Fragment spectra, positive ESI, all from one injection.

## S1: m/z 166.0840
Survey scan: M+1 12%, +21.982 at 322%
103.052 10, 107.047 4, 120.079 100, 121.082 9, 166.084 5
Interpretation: C9H11NO2, seen as [M+H]+; assigned to Phenylalanine, NC(Cc1ccccc1)C(=O)O. Likely class: Carboxylic acids and derivatives. Confidence 0.94. Retention time: 82 s. Collision energy 11.
Chance of each structure for C9H11NO2 [M+H]+: 94% Phenylalanine, NC(Cc1ccccc1)C(=O)O; 6% something else
Assigned peaks: 103.052 C8H7+ loss of CH5NO2; 107.047 C7H7O+ loss of C2H5NO; 120.079 C8H10N+ phenylalanine immonium; 166.084 C9H12NO2+ (precursor)

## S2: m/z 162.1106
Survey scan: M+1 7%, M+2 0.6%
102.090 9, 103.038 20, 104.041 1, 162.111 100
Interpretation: The ion is C7H16NO3+. Confidence 1.00. Retention time: 105 s. Collision energy 10.5.
Assigned peaks: 102.090 C5H12NO+ loss of C2H4O2; 103.038 C4H7O3+ loss of C3H9N; 162.111 C7H16NO3+ (precursor)

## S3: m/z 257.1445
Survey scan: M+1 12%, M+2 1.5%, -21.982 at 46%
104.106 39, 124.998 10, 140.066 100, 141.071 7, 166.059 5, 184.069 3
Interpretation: The ion is C10H22N2NaO4+. Likely class: Carboxylic acids and derivatives. Confidence 0.93. Retention time: 118 s. Collision energy 18.
Assigned peaks: 104.106 C5H14NO+ loss of C5H8NNaO3; 140.066 C5H11NNaO2+ loss of C5H11NO2

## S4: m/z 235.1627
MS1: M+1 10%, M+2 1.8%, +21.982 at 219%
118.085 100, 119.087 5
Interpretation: The ion is C10H23N2O4+. Likely class: Carboxylic acids and derivatives. Confidence 0.97. Retention time: 119 s. Collision energy 16.
Assigned peaks: 118.085 C5H12NO2+ loss of C5H11NO2

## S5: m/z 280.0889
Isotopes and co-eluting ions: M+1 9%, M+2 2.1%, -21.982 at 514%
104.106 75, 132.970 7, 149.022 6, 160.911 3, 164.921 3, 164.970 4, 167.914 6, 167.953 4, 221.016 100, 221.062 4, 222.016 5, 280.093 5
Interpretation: C8H20NO6P, seen as [M+Na]+; assigned to Glycero-3-phosphocholine, C[N+](C)(C)CCOP(=O)([O-])OCC(O)CO. Likely class: Glycerophospholipids. Confidence 0.94. Retention time: 124 s. Collision energy 20.
Chance of each structure for C8H20NO6P [M+Na]+: 94% Glycero-3-phosphocholine, C[N+](C)(C)CCOP(=O)([O-])OCC(O)CO; 6% something else
Assigned peaks: 104.106 C5H14NO+ choline; 221.016 C5H11NaO6P+ loss of C3H9N

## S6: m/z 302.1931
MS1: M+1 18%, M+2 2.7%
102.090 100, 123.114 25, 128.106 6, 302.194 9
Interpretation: Likely formula C15H27NO5 ([M+H]+, ion C15H28NO5+). Confidence 0.98. Retention time: 173 s. Collision energy 22.
Chance of each structure for C15H27NO5 [M+H]+: 58% CC1(C)CC(OC(=O)CCC(=O)O)CC(C)(C)N1CCO; 5% CC1(C)CC(O)CC(C)(C)N1CCOC(=O)CCC(=O)O; 4% CCON1C(C)(C)CC(OC(=O)CCC(=O)O)CC1(C)C; 3% CC(O)N1C(C)(C)CC(OC(=O)CCC(=O)O)CC1(C)C; 30% something else
Assigned peaks: 102.090 C5H12NO+; 123.114 C9H15+ loss of C6H13NO5; 128.106 C7H14NO+ loss of C8H14O4; 302.194 C15H28NO5+ (precursor)

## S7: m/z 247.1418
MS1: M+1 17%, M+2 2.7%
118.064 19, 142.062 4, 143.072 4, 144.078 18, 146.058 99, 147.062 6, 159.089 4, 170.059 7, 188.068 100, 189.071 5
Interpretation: The ion is C14H19N2O2+. Likely class: Carboxylic acids and derivatives. Confidence 1.00. Retention time: 177 s. Collision energy 17.
Assigned peaks: 118.064 C8H8N+ loss of C6H11NO2; 146.058 C9H8NO+ loss of C5H11NO; 170.059 C11H8NO+ loss of C3H11NO; 188.068 C11H10NO2+ loss of C3H9N

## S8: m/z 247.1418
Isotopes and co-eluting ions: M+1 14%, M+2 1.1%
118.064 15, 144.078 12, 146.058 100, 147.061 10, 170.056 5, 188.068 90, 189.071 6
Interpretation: The ion is C14H19N2O2+. Likely class: Carboxylic acids and derivatives. Confidence 1.00. Retention time: 197 s. Collision energy 17.
Assigned peaks: 118.064 C8H8N+ loss of C6H11NO2; 146.058 C9H8NO+ loss of C5H11NO; 188.068 C11H10NO2+ loss of C3H9N

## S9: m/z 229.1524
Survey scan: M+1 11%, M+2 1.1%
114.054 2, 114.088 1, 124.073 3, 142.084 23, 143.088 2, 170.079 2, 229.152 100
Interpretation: The ion is C11H21N2O3+. Confidence 0.99. Retention time: 255 s. Collision energy 16.
Chance of each structure: 55% Tmap, CC(C(=O)N1CCCC1C(=O)[O-])[N+](C)(C)C as [M]+; 3% C[N+](C)(C)CCC(=O)N1CCCC1C(=O)O as [M]+ (in silico); 42% something else
Assigned peaks: 114.054 C5H8NO2+ loss of C6H13NO; 124.073 C7H10NO+ loss of C4H11NO2; 142.084 C7H12NO2+ loss of C4H9NO; 170.079 C8H12NO3+ loss of C3H9N; 229.152 C11H21N2O3+ (precursor)

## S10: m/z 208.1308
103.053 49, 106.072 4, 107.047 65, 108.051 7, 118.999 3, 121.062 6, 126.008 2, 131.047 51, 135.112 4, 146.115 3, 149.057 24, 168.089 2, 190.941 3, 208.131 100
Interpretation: The ion is C12H18NO2+. Confidence 1.00. Retention time: 261 s. Collision energy 14.
Assigned peaks: 103.053 C8H7+ loss of C4H11NO2; 107.047 C7H7O+ loss of C5H11NO; 131.047 C9H7O+ loss of C3H11NO; 149.057 C9H9O2+ loss of C3H9N; 208.131 C12H18NO2+ (precursor)

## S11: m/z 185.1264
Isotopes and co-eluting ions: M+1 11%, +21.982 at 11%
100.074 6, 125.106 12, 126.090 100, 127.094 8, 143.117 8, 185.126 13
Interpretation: The ion is C9H17N2O2+. Confidence 0.99. Retention time: 287 s. Collision energy 12.
Chance of each structure for C9H16N2O2 [M+H]+: 46% N-[3-(2-oxopyrrolidin-1-yl)propyl]acetamide, CC(=O)NCCCN1CCCC1=O; 54% something else
Assigned peaks: 100.074 C5H10NO+ loss of C4H7NO; 125.106 C7H13N2+ loss of C2H4O2; 126.090 C7H12NO+ loss of C2H5NO; 143.117 C7H15N2O+ loss of C2H2O; 185.126 C9H17N2O2+ (precursor)

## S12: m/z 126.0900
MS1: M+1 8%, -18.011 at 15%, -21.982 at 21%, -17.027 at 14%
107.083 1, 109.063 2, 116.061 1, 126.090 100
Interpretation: The ion is C7H12NO+. Possibly formed in the source. Confidence 0.97. Retention time: 288 s. Collision energy 8.
Assigned peaks: 109.063 C7H9O+ loss of NH3; 126.090 C7H12NO+ (precursor)

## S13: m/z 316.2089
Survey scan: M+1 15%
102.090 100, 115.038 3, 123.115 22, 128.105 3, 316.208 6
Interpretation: Likely formula C16H29NO5 ([M+H]+, ion C16H30NO5+). Confidence 0.90. Retention time: 297 s. Collision energy 23.
Chance of each structure for C16H29NO5 [M+H]+: 8% COC(=O)CCC(=O)OCCN1C(C)(C)CC(O)CC1(C)C; 3% CC1(C)CC(OC(=O)CCCC(=O)O)CC(C)(C)N1CCO (in silico); 3% COC(=O)CCC(=O)OC1CC(C)(C)N(CCO)C(C)(C)C1 (in silico); 86% something else
Assigned peaks: 102.090 C5H12NO+; 123.115 C9H15+ loss of C7H15NO5; 316.208 C16H30NO5+ (precursor)

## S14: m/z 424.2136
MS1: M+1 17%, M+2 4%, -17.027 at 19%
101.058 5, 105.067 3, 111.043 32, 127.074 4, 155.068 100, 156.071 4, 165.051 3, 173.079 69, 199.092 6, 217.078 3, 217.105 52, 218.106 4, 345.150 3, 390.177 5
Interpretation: Likely formula C18H30O10 ([M+NH4]+, ion C18H34NO10+). Likely class: Carboxylic acids and derivatives. Confidence 0.95. Retention time: 300 s. Collision energy 31.
Chance of each structure for C18H30O10 [M+NH4]+: 30% O=C(O)CCCCC(=O)OCCOCCOCCOC(=O)CCCCC(=O)O; 5% O=C(CCCCC(=O)OCCOC(=O)CCCCC(=O)OCCO)OCCO; 3% O=C(O)CCCCC(=O)OCCOCCOC(=O)CCCCC(=O)OCCO (in silico); 62% something else
Assigned peaks: 101.058 C5H9O2+; 111.043 C6H7O2+; 155.068 C8H11O3+; 173.079 C8H13O4+; 217.105 C10H17O5+

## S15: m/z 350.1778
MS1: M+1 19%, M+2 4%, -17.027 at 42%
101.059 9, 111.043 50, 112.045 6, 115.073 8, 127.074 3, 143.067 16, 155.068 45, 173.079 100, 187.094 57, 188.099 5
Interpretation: Likely formula C15H24O8 ([M+NH4]+, ion C15H28NO8+). Likely class: Carboxylic acids and derivatives. Confidence 0.97. Retention time: 300 s. Collision energy 26.
Assigned peaks: 101.059 C5H9O2+; 111.043 C6H7O2+; 115.073 C6H11O2+; 155.068 C8H11O3+ loss of C7H17NO5; 173.079 C8H13O4+ loss of C7H15NO4; 187.094 C9H15O4+ loss of C6H13NO4

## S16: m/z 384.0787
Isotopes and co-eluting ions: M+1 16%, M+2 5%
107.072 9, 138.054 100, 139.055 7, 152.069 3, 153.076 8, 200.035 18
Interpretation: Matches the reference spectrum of Pantoprazole. Formula C16H15F2N3O4S, ion [M+H]+, structure c1(S(=O)Cc2nccc(OC)c2OC)nc2ccc(OC(F)F)cc2[nH]1. Retention time: 303 s. Collision energy 28.

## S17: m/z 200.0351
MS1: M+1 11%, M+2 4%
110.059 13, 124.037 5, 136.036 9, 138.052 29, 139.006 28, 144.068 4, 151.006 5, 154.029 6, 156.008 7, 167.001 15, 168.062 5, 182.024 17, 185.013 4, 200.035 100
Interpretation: The ion is C8H10NO3S+. Confidence 0.99. Retention time: 303 s. Collision energy 14.
Assigned peaks: 110.059 C6H8NO+ loss of C2H2O2S; 124.037 C6H6NO2+ loss of C2H4OS; 138.052 C7H8NO2+ loss of CH2OS; 139.006 C6H5NOS+•; 151.006 C7H5NOS+•; 167.001 C7H5NO2S+•; 182.024 C8H8NO2S+ loss of H2O; 185.013 C7H7NO3S+•; 200.035 C8H10NO3S+ (precursor)

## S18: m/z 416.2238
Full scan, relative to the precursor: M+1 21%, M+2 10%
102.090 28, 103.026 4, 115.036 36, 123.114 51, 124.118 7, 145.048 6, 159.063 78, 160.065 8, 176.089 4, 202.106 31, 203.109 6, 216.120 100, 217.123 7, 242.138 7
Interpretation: Likely formula C20H33NO8 ([M+H]+, ion C20H34NO8+). Confidence 0.97. Retention time: 306 s. Collision energy 31.
Chance of each structure for C20H33NO8 [M+H]+: 17% COC(=O)CCC(=O)OCCN1C(C)(C)CC(OC(=O)CCC(=O)O)CC1(C)C (in silico); 83% something else
Assigned peaks: 102.090 C5H12NO+; 123.114 C9H15+; 145.048 C6H9O4+; 159.063 C7H11O4+; 176.089 C7H14NO4+; 202.106 C9H16NO4+; 216.120 C10H18NO4+

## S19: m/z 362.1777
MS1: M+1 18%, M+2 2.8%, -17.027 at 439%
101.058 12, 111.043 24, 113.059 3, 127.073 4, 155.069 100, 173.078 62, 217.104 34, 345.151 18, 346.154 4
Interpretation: The ion is C16H28NO8+. Confidence 0.99. Retention time: 312 s. Collision energy 27.
Assigned peaks: 101.058 C5H9O2+; 111.043 C6H7O2+; 127.073 C7H11O2+; 155.069 C8H11O3+; 173.078 C8H13O4+ loss of C8H15NO4; 217.104 C10H17O5+ loss of C6H11NO3; 345.151 C16H25O8+ loss of NH3

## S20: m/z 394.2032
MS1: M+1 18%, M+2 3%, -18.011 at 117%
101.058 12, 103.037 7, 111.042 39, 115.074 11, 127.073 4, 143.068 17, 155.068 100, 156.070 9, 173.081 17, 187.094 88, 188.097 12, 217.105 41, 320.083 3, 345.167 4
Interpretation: Likely formula C17H28O9 ([M+NH4]+, ion C17H32NO9+). Likely class: Carboxylic acids and derivatives. Confidence 0.96. Retention time: 313 s. Collision energy 29.
Chance of each structure for C17H28O9 [M+NH4]+: 14% COC(=O)CCCCC(=O)OCCOCCOC(=O)CCCCC(=O)O (in silico); 86% something else
Assigned peaks: 101.058 C5H9O2+; 103.037 C4H7O3+; 111.042 C6H7O2+; 115.074 C6H11O2+; 143.068 C7H11O3+; 155.068 C8H11O3+; 173.081 C11H11NO+•; 187.094 C9H15O4+; 217.105 C10H17O5+ loss of C7H15NO4

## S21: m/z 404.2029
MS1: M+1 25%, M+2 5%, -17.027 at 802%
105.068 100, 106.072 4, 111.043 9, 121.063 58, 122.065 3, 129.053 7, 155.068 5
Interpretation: Likely formula C22H26O6 ([M+NH4]+, ion C22H30NO6+). Confidence 0.95. Retention time: 315 s. Collision energy 30.
Chance of each structure for C22H26O6 [M+NH4]+: 47% Cc1ccc(C2OC3COC(c4ccc(C)cc4)OC3C(C(O)CO)O2)cc1; 9% Cc1ccc(C2OCC(C(O)C(O)C3COC(c4ccc(C)cc4)O3)O2)cc1; 4% Cc1ccccc1C1OC2COC(c3ccccc3C)OC2C(C(O)CO)O1; 3% Cc1ccc(C2OCC(C3OC(c4ccc(C)cc4)OC3C(O)CO)O2)cc1; 37% something else
Assigned peaks: 105.068 C8H9+; 111.043 C6H7O2+; 121.063 C8H9O+; 129.053 C6H9O3+; 155.068 C8H11O3+

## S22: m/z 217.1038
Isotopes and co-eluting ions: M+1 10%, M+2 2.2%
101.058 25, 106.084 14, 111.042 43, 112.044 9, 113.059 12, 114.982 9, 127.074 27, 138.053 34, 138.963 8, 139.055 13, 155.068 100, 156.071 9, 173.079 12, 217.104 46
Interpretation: The ion is C10H17O5+. Possibly formed in the source. Confidence 0.98. Retention time: 316 s. Collision energy 14.9.
Assigned peaks: 101.058 C5H9O2+ loss of C5H8O3; 111.042 C6H7O2+ loss of C4H10O3; 113.059 C6H9O2+ loss of C4H8O3; 127.074 C7H11O2+ loss of C3H6O3; 155.068 C8H11O3+ loss of C2H6O2; 173.079 C8H13O4+ loss of C2H4O; 217.104 C10H17O5+ (precursor)

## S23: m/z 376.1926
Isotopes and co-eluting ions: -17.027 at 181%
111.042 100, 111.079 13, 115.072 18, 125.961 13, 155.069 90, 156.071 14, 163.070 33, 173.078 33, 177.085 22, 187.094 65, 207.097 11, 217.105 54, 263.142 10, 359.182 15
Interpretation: The ion is C17H30NO8+. This ion alone may not settle the call. Confidence 0.98. Retention time: 319 s. Collision energy 28.
Assigned peaks: 111.042 C6H7O2+; 111.079 C7H11O+; 155.069 C8H11O3+; 173.078 C8H13O4+; 187.094 C9H15O4+ loss of C8H15NO4; 217.105 C10H17O5+ loss of C7H13NO3

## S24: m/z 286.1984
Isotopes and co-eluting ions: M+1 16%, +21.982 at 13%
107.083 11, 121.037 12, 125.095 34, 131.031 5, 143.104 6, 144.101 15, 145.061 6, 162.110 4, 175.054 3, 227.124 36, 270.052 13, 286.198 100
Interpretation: The ion is C15H28NO4+. Likely class: Fatty Acyls. Confidence 1.00. Retention time: 324 s. Collision energy 20.
Assigned peaks: 125.095 C8H13O+ loss of C7H15NO3; 143.104 C8H15O2+ loss of C7H13NO2; 144.101 C7H14NO2+ loss of C8H14O2; 162.110 C7H16NO3+ loss of C8H12O; 227.124 C12H19O4+ loss of C3H9N; 286.198 C15H28NO4+ (precursor)

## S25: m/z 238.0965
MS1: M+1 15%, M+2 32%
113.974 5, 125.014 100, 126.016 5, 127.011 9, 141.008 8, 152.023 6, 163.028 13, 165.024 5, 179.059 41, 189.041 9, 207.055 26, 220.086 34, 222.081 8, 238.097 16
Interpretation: C13H16ClNO, seen as [M+H]+; assigned to Ketamine, CNC1(c2ccccc2Cl)CCCCC1=O. Likely class: Benzene and substituted derivatives. Confidence 0.92. Retention time: 324 s. Collision energy 17.
Chance of each structure for C13H16ClNO [M+H]+: 92% Ketamine, CNC1(c2ccccc2Cl)CCCCC1=O; 8% something else
Assigned peaks: 125.014 C7H6Cl+ chlorobenzyl; 141.008 C7H6ClO+ loss of C6H11N; 163.028 C10H8Cl+ loss of C3H9NO; 179.059 C11H12Cl+ loss of C2H5NO; 207.055 C12H12ClO+ loss of CH5N; 220.086 C13H15ClN+ loss of H2O; 238.097 C13H17ClNO+ (precursor)

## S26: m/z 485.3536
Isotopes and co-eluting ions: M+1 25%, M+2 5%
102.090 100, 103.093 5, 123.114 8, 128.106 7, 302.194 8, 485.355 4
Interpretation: Likely formula C26H48N2O6 ([M+H]+, ion C26H49N2O6+). Likely class: Piperidines. Confidence 0.98. Retention time: 324 s. Collision energy 36.
Chance of each structure for C26H48N2O6 [M+H]+: 60% CC1(C)CC(OC(=O)CCC(=O)OC2CC(C)(C)N(CCO)C(C)(C)C2)CC(C)(C)N1CCO; 4% CCON1C(C)(C)CC(OC(=O)CCC(=O)OC2CC(C)(C)N(OCC)C(C)(C)C2)CC1(C)C; 36% something else
Assigned peaks: 102.090 C5H12NO+; 128.106 C7H14NO+; 302.194 C15H28NO5+ loss of C11H21NO; 485.355 C26H49N2O6+ (precursor)

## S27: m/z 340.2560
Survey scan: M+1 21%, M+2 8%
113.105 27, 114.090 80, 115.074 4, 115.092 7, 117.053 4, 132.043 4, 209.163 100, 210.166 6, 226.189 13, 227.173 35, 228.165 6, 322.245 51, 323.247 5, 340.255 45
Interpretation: Likely formula C18H33N3O3 ([M+H]+, ion C18H34N3O3+). Likely class: Lactams. Confidence 0.89. Retention time: 325 s. Collision energy 25.
Chance of each structure for C18H33N3O3 [M+H]+: 56% O=C1CCCCCNC(=O)CCCCCNC(=O)CCCCCN1; 44% something else
Assigned peaks: 113.105 C6H13N2+; 114.090 C6H12NO+; 209.163 C12H21N2O+ loss of C6H13NO2; 226.189 C12H24N3O+ loss of C6H10O2; 227.173 C12H23N2O2+ loss of C6H11NO; 322.245 C18H32N3O2+ loss of H2O; 340.255 C18H34N3O3+ (precursor)

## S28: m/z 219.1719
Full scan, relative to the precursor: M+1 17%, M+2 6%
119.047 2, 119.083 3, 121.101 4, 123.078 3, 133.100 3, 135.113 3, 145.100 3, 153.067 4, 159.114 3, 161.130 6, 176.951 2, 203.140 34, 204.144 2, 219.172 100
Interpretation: The ion is C15H23O+. Confidence 1.00. Retention time: 331 s. Collision energy 15.
Assigned peaks: 119.047 C8H7O+ loss of C7H16; 121.101 C9H13+ loss of C6H10O; 133.100 C10H13+ loss of C5H10O; 145.100 C11H13+ loss of C4H10O; 161.130 C12H17+ loss of C3H6O; 203.140 C14H19O+ loss of CH4; 219.172 C15H23O+ (precursor)

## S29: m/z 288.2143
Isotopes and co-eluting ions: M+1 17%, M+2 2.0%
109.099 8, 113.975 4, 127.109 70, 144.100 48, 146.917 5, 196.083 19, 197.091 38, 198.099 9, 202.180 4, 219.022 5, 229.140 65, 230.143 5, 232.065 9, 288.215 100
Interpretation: The ion is C15H30NO4+. Likely class: Fatty Acyls. Confidence 0.98. Retention time: 334 s. Collision energy 21.
Assigned peaks: 109.099 C8H13+ loss of C7H17NO4; 127.109 C8H15O+ loss of C7H15NO3; 144.100 C7H14NO2+ loss of C8H16O2; 229.140 C12H21O4+ loss of C3H9N; 288.215 C15H30NO4+ (precursor)

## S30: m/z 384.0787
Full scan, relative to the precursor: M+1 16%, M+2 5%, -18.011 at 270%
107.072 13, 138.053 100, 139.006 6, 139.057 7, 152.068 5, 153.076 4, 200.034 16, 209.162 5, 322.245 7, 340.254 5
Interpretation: Formula C16H15F2N3O4S, ion [M+H]+. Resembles Pantoprazole (COc1ccnc(CS(=O)c2nc3ccc(OC(F)F)cc3[nH]2)c1OC) but not peak for peak; possibly an isomer. Retention time: 334 s. Collision energy 28.
Assigned peaks: 107.072 C7H9N+•; 138.053 C7H8NO2+; 152.068 C8H10NO2+

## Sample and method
Species: Homo sapiens
MS platform: Agilent 6550 QTOF
Material: follicular fluid
Method: RPLC positive mode
Run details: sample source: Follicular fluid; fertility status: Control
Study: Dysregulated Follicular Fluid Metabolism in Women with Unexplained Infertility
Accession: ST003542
